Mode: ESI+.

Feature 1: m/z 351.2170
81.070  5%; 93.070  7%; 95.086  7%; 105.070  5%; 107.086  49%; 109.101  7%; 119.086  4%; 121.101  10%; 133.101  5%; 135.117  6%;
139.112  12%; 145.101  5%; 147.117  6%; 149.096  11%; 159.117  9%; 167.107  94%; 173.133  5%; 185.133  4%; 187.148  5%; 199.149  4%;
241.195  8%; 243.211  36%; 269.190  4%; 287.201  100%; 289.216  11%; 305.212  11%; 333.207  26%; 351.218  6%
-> Composition C20H31O5+; not identified further. It comes off at 8.8 min.
Assigned peaks: 351.218 C20H31O5+ (precursor); 333.207 C20H29O4+; 305.212 C19H29O3+; 289.216 C19H29O2+; 287.201 C19H27O2+; 243.211 C18H27+; 241.195 C18H25+; 199.149 C15H19+; 187.148 C14H19+; 185.133 C14H17+; 173.133 C13H17+; 167.107 C10H15O2+; 159.117 C12H15+; 149.096 C10H13O+; 147.117 C11H15+; 145.101 C11H13+; 139.112 C9H15O+; 135.117 C10H15+; 133.101 C10H13+; 121.101 C9H13+; 119.086 C9H11+; 109.101 C8H13+; 107.086 C8H11+; 105.070 C8H9+; 95.086 C7H11+; 93.070 C7H9+; 81.070 C6H9+

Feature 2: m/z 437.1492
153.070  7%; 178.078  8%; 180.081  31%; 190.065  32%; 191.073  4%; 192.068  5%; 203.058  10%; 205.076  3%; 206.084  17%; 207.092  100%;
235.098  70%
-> C22H21ClN6O2, seen as [M+H]+. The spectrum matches Losartan carboxylic acid, CCCCc1nc(Cl)c(C(=O)O)n1Cc1ccc(-c2ccccc2-c2nn[nH]n2)cc1 (MSI level 2). Isomers are not excluded. It comes off at 8.7 min.
Assigned peaks: 235.098 C14H11N4+ (piece *Cc1ccc(-c2ccccc2-c2nn[nH]n2)cc1); 207.092 C14H11N2+; 206.084 C14H10N2+•; 205.076 C14H9N2+; 203.058 C8H12ClN2O2+ (piece *n1c(CCCC)nc(Cl)c1C(=O)O); 190.065 C14H8N+; 180.081 C13H10N+; 153.070 C12H9+

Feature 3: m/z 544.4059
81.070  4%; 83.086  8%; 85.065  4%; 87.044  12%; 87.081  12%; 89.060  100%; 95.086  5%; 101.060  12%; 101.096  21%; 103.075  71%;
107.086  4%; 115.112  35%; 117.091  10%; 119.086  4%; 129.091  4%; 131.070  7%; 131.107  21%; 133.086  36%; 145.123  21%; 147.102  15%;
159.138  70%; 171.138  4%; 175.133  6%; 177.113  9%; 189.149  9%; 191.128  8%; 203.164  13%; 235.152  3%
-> C26H58NO10+; most likely C26H54O10 as [M+NH4]+. No structure assigned. It comes off at 8.7 min.
Assigned peaks: 203.164 C11H23O3+; 191.128 C9H19O4+; 189.149 C10H21O3+; 177.113 C8H17O4+; 175.133 C9H19O3+; 159.138 C9H19O2+; 147.102 C7H15O3+; 145.123 C8H17O2+; 133.086 C6H13O3+; 131.107 C7H15O2+; 131.070 C6H11O3+; 129.091 C7H13O2+; 117.091 C6H13O2+; 115.112 C7H15O+; 103.075 C5H11O2+; 101.096 C6H13O+; 101.060 C5H9O2+; 95.086 C7H11+; 89.060 C4H9O2+; 87.081 C5H11O+; 87.044 C4H7O2+; 83.086 C6H11+; 81.070 C6H9+

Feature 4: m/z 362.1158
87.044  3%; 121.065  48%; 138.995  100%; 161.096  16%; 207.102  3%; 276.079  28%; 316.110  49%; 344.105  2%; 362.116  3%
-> C19H20ClNO4, seen as [M+H]+. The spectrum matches bezafibrate, CC(C)(Oc1ccc(CCNC(=O)c2ccc(Cl)cc2)cc1)C(=O)O (MSI level 2). No standard was run, so an isomer is possible. It comes off at 8.8 min.
Assigned peaks: 362.116 C19H21ClNO4+ (precursor); 344.105 C19H19ClNO3+; 316.110 C18H19ClNO2+; 276.079 C15H15ClNO2+ (piece *Oc1ccc(CCNC(=O)c2ccc(Cl)cc2)cc1); 207.102 C12H15O3+ (piece *CCc1ccc(OC(C)(C)C(=O)O)cc1); 161.096 C11H13O+; 138.995 C7H4ClO+ (piece *C(=O)c1ccc(Cl)cc1); 121.065 C8H9O+; 87.044 C4H7O2+ (piece *C(C)(C)C(=O)O)

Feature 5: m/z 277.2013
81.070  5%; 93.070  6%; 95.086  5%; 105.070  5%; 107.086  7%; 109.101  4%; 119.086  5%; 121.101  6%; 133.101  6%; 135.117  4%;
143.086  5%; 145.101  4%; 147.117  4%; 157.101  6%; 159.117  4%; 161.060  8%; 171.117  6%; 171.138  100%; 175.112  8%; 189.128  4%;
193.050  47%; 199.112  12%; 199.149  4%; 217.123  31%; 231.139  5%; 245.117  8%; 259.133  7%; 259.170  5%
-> C14H29O5+; most likely C14H28O5 as [M+H]+. No structure assigned. It comes off at 8.6 min.
Assigned peaks: 175.112 C12H15O+; 171.138 C10H19O2+; 147.117 C11H15+; 145.101 C11H13+; 143.086 C11H11+; 133.101 C10H13+; 121.101 C9H13+; 119.086 C9H11+; 107.086 C8H11+; 105.070 C8H9+; 95.086 C7H11+; 93.070 C7H9+; 81.070 C6H9+
Structure candidates for C14H28O5 [M+H]+, most likely first: 0.30 2-[2-(2-hydroxyethoxy)ethoxy]ethyl octanoate, CCCCCCCC(=O)OCCOCCOCCO; 0.05 2-[2-(2-hydroxyethoxy)ethoxy]ethyl 2-ethylhexanoate, CCCCC(CC)C(=O)OCCOCCOCCO; 0.65 other

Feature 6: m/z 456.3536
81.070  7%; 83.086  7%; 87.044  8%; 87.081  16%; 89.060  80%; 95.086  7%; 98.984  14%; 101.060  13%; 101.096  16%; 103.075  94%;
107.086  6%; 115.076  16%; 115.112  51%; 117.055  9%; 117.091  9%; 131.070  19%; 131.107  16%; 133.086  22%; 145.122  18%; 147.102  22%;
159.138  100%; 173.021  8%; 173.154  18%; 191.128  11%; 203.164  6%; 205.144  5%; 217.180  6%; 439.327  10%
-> C22H50NO8+; most likely C22H46O8 as [M+NH4]+. No structure assigned. Likely class: Organooxygen compounds. It comes off at 8.8 min.
Assigned peaks: 439.327 C22H47O8+; 217.180 C12H25O3+; 205.144 C10H21O4+; 203.164 C11H23O3+; 191.128 C9H19O4+; 173.154 C10H21O2+; 159.138 C9H19O2+; 147.102 C7H15O3+; 145.122 C8H17O2+; 133.086 C6H13O3+; 131.107 C7H15O2+; 131.070 C6H11O3+; 117.091 C6H13O2+; 117.055 C5H9O3+; 115.112 C7H15O+; 115.076 C6H11O2+; 107.086 C8H11+; 103.075 C5H11O2+; 101.096 C6H13O+; 101.060 C5H9O2+; 95.086 C7H11+; 89.060 C4H9O2+; 87.081 C5H11O+; 87.044 C4H7O2+; 83.086 C6H11+; 81.070 C6H9+

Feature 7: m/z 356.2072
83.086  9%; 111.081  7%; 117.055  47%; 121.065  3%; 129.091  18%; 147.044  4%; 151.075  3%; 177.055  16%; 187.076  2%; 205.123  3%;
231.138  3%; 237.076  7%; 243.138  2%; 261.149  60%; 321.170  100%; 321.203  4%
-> C18H30NO6+; most likely C18H26O6 as [M+NH4]+. No structure assigned. It comes off at 8.8 min.
Assigned peaks: 321.170 C18H25O5+; 261.149 C16H21O3+; 177.055 C10H9O3+; 147.044 C9H7O2+; 129.091 C7H13O2+; 117.055 C5H9O3+; 111.081 C7H11O+; 83.086 C6H11+

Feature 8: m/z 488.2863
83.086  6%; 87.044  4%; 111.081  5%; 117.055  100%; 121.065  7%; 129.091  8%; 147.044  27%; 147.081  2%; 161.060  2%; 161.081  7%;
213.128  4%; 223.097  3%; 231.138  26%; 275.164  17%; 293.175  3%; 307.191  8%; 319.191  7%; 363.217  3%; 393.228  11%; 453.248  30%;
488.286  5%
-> C24H42NO9+; most likely C24H38O9 as [M+NH4]+. No structure assigned. It comes off at 8.8 min.
Assigned peaks: 488.286 C24H42NO9+ (precursor); 453.248 C24H37O8+; 393.228 C22H33O6+; 307.191 C18H27O4+; 231.138 C15H19O2+; 213.128 C15H17O+; 161.081 C7H13O4+; 147.044 C9H7O2+; 129.091 C7H13O2+; 121.065 C8H9O+; 117.055 C5H9O3+; 111.081 C7H11O+; 83.086 C6H11+

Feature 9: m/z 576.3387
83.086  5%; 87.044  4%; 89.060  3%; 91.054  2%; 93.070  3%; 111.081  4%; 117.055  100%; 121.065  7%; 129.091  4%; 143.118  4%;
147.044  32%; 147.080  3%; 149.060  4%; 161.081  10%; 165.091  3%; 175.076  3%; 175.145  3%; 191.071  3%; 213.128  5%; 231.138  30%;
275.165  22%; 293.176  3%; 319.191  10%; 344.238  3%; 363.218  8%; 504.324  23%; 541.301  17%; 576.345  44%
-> C28H50NO11+; most likely C28H46O11 as [M+NH4]+. No structure assigned. It comes off at 8.8 min.
Assigned peaks: 576.345 C28H50NO11+ (precursor); 541.301 C28H45O10+; 275.165 C17H23O3+; 231.138 C15H19O2+; 213.128 C15H17O+; 161.081 C7H13O4+; 147.044 C9H7O2+; 121.065 C8H9O+; 117.055 C5H9O3+; 83.086 C6H11+

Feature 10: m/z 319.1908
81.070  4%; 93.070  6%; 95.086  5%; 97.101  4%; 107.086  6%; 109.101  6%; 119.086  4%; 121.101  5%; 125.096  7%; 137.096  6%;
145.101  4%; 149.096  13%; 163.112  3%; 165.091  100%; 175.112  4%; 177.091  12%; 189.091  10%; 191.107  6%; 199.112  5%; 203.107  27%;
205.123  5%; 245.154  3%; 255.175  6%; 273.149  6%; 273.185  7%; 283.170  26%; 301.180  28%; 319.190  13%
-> C19H27O4+; most likely C19H26O4 as [M+H]+. No structure assigned. It comes off at 8.7 min.
Assigned peaks: 319.190 C19H27O4+ (precursor); 301.180 C19H25O3+; 283.170 C19H23O2+; 273.185 C18H25O2+; 273.149 C17H21O3+; 255.175 C18H23O+; 205.123 C13H17O2+; 203.107 C13H15O2+; 199.112 C14H15O+; 191.107 C12H15O2+; 189.091 C12H13O2+; 177.091 C11H13O2+; 175.112 C12H15O+; 165.091 C10H13O2+; 149.096 C10H13O+; 137.096 C9H13O+; 125.096 C8H13O+; 121.101 C9H13+; 119.086 C9H11+; 109.101 C8H13+; 107.086 C8H11+; 95.086 C7H11+; 93.070 C7H9+; 81.070 C6H9+
Structure candidates for C19H26O4 [M+H]+, most likely first: 0.12 Cc1c(C)c2c(c(C)c1O)C=CC(C)(CCCC(C)C(=O)O)O2 (in silico); 0.88 other

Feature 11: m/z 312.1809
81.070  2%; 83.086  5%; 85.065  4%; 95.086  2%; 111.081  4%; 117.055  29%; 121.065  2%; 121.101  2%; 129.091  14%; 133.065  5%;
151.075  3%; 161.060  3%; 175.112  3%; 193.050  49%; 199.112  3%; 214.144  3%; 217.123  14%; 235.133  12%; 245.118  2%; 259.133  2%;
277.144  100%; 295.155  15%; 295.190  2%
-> C16H26NO5+; most likely C16H22O5 as [M+NH4]+. No structure assigned. It comes off at 8.7 min.
Assigned peaks: 295.155 C16H23O5+; 277.144 C16H21O4+; 235.133 C14H19O3+; 217.123 C14H17O2+; 133.065 C9H9O+; 129.091 C7H13O2+; 117.055 C5H9O3+; 111.081 C7H11O+; 85.065 C5H9O+; 83.086 C6H11+

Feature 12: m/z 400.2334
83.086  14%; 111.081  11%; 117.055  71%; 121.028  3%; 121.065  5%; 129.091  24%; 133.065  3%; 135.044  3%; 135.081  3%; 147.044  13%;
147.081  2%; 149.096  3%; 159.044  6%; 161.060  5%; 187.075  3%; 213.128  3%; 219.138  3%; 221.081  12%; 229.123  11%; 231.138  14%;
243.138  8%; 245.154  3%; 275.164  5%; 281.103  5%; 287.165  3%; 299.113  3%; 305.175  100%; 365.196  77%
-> C20H34NO7+; most likely C20H30O7 as [M+NH4]+. No structure assigned. It comes off at 8.8 min.
Assigned peaks: 365.196 C20H29O6+; 305.175 C18H25O4+; 275.164 C17H23O3+; 161.060 C10H9O2+; 159.044 C10H7O2+; 147.044 C9H7O2+; 129.091 C7H13O2+; 121.065 C8H9O+; 117.055 C5H9O3+; 111.081 C7H11O+; 83.086 C6H11+

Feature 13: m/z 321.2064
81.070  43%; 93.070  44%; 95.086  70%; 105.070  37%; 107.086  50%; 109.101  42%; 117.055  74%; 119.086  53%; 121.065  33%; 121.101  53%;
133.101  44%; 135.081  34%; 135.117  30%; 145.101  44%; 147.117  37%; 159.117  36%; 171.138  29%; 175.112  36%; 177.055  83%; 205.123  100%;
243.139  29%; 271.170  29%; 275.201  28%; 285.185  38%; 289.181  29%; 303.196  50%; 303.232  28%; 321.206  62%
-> Composition C19H29O4+; not identified further. It comes off at 8.7 min.
Assigned peaks: 321.206 C19H29O4+ (precursor); 303.196 C19H27O3+; 289.181 C18H25O3+; 285.185 C19H25O2+; 275.201 C18H27O2+; 271.170 C18H23O2+; 243.139 C16H19O2+; 205.123 C13H17O2+; 177.055 C10H9O3+; 175.112 C12H15O+; 171.138 C10H19O2+; 159.117 C12H15+; 147.117 C11H15+; 145.101 C11H13+; 135.117 C10H15+; 135.081 C9H11O+; 133.101 C10H13+; 121.101 C9H13+; 121.065 C8H9O+; 119.086 C9H11+; 117.055 C5H9O3+; 109.101 C8H13+; 107.086 C8H11+; 105.070 C8H9+; 95.086 C7H11+; 93.070 C7H9+; 81.070 C6H9+

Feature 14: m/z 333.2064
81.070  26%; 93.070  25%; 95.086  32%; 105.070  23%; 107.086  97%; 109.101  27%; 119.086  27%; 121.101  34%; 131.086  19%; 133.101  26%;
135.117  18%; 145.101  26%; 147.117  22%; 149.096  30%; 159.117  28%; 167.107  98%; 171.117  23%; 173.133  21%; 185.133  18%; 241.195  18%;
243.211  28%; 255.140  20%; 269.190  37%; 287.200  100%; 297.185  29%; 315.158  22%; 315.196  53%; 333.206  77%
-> Composition C20H29O4+; not identified further. It comes off at 8.8 min.
Assigned peaks: 333.206 C20H29O4+ (precursor); 315.196 C20H27O3+; 297.185 C20H25O2+; 287.200 C19H27O2+; 269.190 C19H25O+; 243.211 C18H27+; 241.195 C18H25+; 185.133 C14H17+; 173.133 C13H17+; 171.117 C13H15+; 167.107 C10H15O2+; 159.117 C12H15+; 149.096 C10H13O+; 147.117 C11H15+; 145.101 C11H13+; 135.117 C10H15+; 133.101 C10H13+; 131.086 C10H11+; 121.101 C9H13+; 119.086 C9H11+; 109.101 C8H13+; 107.086 C8H11+; 105.070 C8H9+; 95.086 C7H11+; 93.070 C7H9+; 81.070 C6H9+

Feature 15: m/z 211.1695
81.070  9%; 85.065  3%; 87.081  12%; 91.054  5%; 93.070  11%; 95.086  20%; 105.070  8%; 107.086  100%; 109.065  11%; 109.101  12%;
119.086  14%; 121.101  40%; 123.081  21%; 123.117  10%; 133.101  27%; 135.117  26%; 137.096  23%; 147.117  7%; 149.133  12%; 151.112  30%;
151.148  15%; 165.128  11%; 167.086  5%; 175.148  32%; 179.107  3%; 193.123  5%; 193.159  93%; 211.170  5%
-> C13H23O2+; most likely C13H22O2 as [M+H]+. No structure assigned. It comes off at 8.6 min.
Assigned peaks: 211.170 C13H23O2+ (precursor); 193.159 C13H21O+; 175.148 C13H19+; 165.128 C11H17O+; 151.148 C11H19+; 151.112 C10H15O+; 149.133 C11H17+; 147.117 C11H15+; 137.096 C9H13O+; 135.117 C10H15+; 133.101 C10H13+; 123.117 C9H15+; 123.081 C8H11O+; 121.101 C9H13+; 109.101 C8H13+; 109.065 C7H9O+; 107.086 C8H11+; 105.070 C8H9+; 95.086 C7H11+; 93.070 C7H9+; 91.054 C7H7+; 87.081 C5H11O+; 81.070 C6H9+

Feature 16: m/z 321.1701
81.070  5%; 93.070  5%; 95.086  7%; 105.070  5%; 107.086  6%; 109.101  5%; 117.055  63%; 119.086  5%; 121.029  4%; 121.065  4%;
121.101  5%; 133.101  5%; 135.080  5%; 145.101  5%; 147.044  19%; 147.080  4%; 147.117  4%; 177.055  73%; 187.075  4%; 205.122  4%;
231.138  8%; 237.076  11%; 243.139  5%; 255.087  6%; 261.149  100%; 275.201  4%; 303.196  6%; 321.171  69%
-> Composition C18H25O5+; not identified further. It comes off at 8.8 min.
Assigned peaks: 321.171 C18H25O5+ (precursor); 261.149 C16H21O3+; 237.076 C12H13O5+; 231.138 C15H19O2+; 205.122 C13H17O2+; 187.075 C12H11O2+; 177.055 C10H9O3+; 147.080 C10H11O+; 147.044 C9H7O2+; 145.101 C11H13+; 135.080 C9H11O+; 133.101 C10H13+; 121.101 C9H13+; 121.065 C8H9O+; 119.086 C9H11+; 117.055 C5H9O3+; 109.101 C8H13+; 107.086 C8H11+; 105.070 C8H9+; 95.086 C7H11+; 93.070 C7H9+; 81.070 C6H9+

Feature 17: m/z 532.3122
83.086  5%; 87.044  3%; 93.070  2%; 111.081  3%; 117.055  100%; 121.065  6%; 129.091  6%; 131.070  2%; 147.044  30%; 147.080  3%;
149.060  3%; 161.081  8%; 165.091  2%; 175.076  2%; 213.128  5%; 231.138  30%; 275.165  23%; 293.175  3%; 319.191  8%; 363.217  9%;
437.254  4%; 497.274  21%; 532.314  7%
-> C26H46NO10+; most likely C26H42O10 as [M+NH4]+. No structure assigned. It comes off at 8.8 min.
Assigned peaks: 532.314 C26H46NO10+ (precursor); 497.274 C26H41O9+; 275.165 C17H23O3+; 231.138 C15H19O2+; 213.128 C15H17O+; 161.081 C7H13O4+; 147.044 C9H7O2+; 129.091 C7H13O2+; 121.065 C8H9O+; 117.055 C5H9O3+; 83.086 C6H11+

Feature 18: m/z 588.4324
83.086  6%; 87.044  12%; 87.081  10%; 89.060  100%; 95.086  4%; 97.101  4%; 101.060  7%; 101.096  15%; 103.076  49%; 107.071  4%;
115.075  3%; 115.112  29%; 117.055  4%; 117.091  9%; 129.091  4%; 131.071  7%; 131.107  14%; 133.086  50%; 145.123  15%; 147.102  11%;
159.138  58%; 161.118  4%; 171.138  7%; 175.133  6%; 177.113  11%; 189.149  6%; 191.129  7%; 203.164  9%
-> C28H62NO11+; most likely C28H58O11 as [M+NH4]+. No structure assigned. It comes off at 8.7 min.
Assigned peaks: 203.164 C11H23O3+; 191.129 C9H19O4+; 189.149 C10H21O3+; 177.113 C8H17O4+; 175.133 C9H19O3+; 171.138 C10H19O2+; 161.118 C8H17O3+; 159.138 C9H19O2+; 147.102 C7H15O3+; 145.123 C8H17O2+; 133.086 C6H13O3+; 131.107 C7H15O2+; 131.071 C6H11O3+; 117.091 C6H13O2+; 115.112 C7H15O+; 103.076 C5H11O2+; 101.096 C6H13O+; 101.060 C5H9O2+; 89.060 C4H9O2+; 87.081 C5H11O+; 87.044 C4H7O2+; 83.086 C6H11+
Structure candidates for C28H58O11 [M+NH4]+, most likely first: 0.10 CCC(C)COCCOCCOCCOCCOCCOCCOCCOCCOCCOCCOC(C)C; 0.05 CCCCOCCOCCOCCOCCOCCOCCOCCOCCOCCOCCOCCCC; 0.85 other

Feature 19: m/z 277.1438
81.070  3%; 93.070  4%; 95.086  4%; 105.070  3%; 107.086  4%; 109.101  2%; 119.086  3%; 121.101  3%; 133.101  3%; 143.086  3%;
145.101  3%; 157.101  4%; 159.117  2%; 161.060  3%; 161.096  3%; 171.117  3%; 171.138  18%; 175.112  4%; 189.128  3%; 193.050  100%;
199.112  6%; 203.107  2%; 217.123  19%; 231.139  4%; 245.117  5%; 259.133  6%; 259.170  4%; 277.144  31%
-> Composition C16H21O4+; not identified further. It comes off at 8.7 min.
Assigned peaks: 277.144 C16H21O4+ (precursor); 259.133 C16H19O3+; 245.117 C15H17O3+; 231.139 C15H19O2+; 217.123 C14H17O2+; 199.112 C14H15O+; 193.050 C10H9O4+; 175.112 C12H15O+; 93.070 C7H9+

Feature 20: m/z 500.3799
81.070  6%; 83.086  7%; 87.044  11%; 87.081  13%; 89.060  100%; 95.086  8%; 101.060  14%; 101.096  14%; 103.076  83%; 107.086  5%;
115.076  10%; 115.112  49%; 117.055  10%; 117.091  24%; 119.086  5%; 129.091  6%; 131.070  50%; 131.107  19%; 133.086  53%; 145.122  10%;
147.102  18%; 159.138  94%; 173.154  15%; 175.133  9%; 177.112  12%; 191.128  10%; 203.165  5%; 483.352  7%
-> C24H54NO9+; most likely C24H50O9 as [M+NH4]+. No structure assigned. It comes off at 8.8 min.
Assigned peaks: 203.165 C11H23O3+; 191.128 C9H19O4+; 177.112 C8H17O4+; 175.133 C9H19O3+; 173.154 C10H21O2+; 159.138 C9H19O2+; 147.102 C7H15O3+; 145.122 C8H17O2+; 133.086 C6H13O3+; 131.107 C7H15O2+; 131.070 C6H11O3+; 129.091 C7H13O2+; 119.086 C9H11+; 117.091 C6H13O2+; 117.055 C5H9O3+; 115.112 C7H15O+; 115.076 C6H11O2+; 107.086 C8H11+; 103.076 C5H11O2+; 101.096 C6H13O+; 101.060 C5H9O2+; 95.086 C7H11+; 89.060 C4H9O2+; 87.081 C5H11O+; 87.044 C4H7O2+; 83.086 C6H11+; 81.070 C6H9+

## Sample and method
Source given for the study: environmental samples
Instrument: Q Exactive
Run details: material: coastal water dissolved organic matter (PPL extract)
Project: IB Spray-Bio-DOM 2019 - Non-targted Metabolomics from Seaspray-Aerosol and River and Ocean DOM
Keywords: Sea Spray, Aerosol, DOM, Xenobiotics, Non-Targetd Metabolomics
